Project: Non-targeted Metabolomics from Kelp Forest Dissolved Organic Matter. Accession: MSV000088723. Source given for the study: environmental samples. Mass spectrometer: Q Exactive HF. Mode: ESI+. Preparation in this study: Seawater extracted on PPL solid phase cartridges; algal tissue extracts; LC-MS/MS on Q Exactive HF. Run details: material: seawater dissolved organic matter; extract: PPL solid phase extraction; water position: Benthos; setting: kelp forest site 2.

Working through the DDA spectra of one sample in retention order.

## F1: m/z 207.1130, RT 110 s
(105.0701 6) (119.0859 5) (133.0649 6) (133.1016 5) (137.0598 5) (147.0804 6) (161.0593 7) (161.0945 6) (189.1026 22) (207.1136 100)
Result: Ion formula C11H15N2O2+; adduct and structure open.
Assigned peaks: 105.0701: C8H9+; 119.0859: C9H11+; 133.0649: C9H9O+; 133.1016: C10H13+; 137.0598: C8H9O2+; 147.0804: C10H11O+; 161.0593: C10H9O2+; 189.1026: C11H13N2O+; 207.1136: C11H15N2O2+ precursor

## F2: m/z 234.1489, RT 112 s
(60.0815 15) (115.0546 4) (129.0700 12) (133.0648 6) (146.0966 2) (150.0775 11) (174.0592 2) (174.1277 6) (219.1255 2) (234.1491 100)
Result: Ion formula C14H20NO2+; adduct and structure open.
Assigned peaks: 60.0815: C3H10N+; 115.0546: C9H7+; 129.0700: C10H9+; 133.0648: C9H9O+; 146.0966: C10H12N+; 174.1277: C12H16N+; 219.1255: C13H17NO2+•; 234.1491: C14H20NO2+ precursor

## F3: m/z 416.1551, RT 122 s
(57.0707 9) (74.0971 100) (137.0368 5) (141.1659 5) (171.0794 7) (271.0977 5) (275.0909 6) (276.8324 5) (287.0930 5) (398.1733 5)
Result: Unknown.

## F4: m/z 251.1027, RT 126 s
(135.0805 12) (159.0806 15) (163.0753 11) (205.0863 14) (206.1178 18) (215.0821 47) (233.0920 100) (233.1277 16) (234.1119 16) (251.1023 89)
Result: Ion formula C12H15N2O4+; adduct and structure open.
Assigned peaks: 135.0805: C9H11O+; 159.0806: C11H11O+; 163.0753: C10H11O2+; 215.0821: C12H11N2O2+; 233.0920: C12H13N2O3+; 251.1023: C12H15N2O4+ precursor

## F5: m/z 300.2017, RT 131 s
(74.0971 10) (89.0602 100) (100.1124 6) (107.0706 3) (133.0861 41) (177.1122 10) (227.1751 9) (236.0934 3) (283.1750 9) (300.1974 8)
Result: Best structure, with high confidence: Hexaethylene glycol, OCCOCCOCCOCCOCCOCCO (C12H26O7, [M+NH4]+).
Assigned peaks: 89.0602: C4H9O2+; 133.0861: C6H13O3+
Chance of each structure for C12H26O7 [M+NH4]+: Hexaethylene glycol, OCCOCCOCCOCCOCCOCCO 0.90; something else 0.10

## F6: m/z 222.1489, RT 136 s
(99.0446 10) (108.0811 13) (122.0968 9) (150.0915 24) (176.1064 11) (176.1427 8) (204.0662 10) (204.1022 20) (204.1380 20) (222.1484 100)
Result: Ion formula C13H20NO2+; adduct and structure open.
Assigned peaks: 99.0446: C5H7O2+; 108.0811: C7H10N+; 122.0968: C8H12N+; 150.0915: C9H12NO+; 204.1380: C13H18NO+; 222.1484: C13H20NO2+ precursor

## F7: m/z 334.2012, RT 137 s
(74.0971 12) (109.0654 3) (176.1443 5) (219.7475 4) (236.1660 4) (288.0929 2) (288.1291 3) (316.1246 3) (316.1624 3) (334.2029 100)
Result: Ion formula C19H28NO4+; adduct and structure open.
Assigned peaks: 74.0971: C4H12N+; 109.0654: C7H9O+; 176.1443: C12H18N+; 236.1660: C14H22NO2+; 334.2029: C19H28NO4+ precursor

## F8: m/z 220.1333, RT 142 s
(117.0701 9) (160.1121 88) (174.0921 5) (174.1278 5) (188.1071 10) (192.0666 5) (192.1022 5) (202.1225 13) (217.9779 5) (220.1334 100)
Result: Ion formula C13H18NO2+; adduct and structure open.
Assigned peaks: 117.0701: C9H9+; 160.1121: C11H14N+; 174.0921: C11H12NO+; 174.1278: C12H16N+; 188.1071: C12H14NO+; 192.1022: C11H14NO2+; 202.1225: C13H16NO+; 220.1334: C13H18NO2+ precursor
Chance of each structure for C13H17NO2 [M+H]+: methyl (2S,5R)-5-benzylpyrrolidine-2-carboxylate, COC(=O)C1CCC(Cc2ccccc2)N1 0.30; methyl 6-phenylpiperidine-2-carboxylate, COC(=O)C1CCCC(c2ccccc2)N1 0.03; something else 0.67
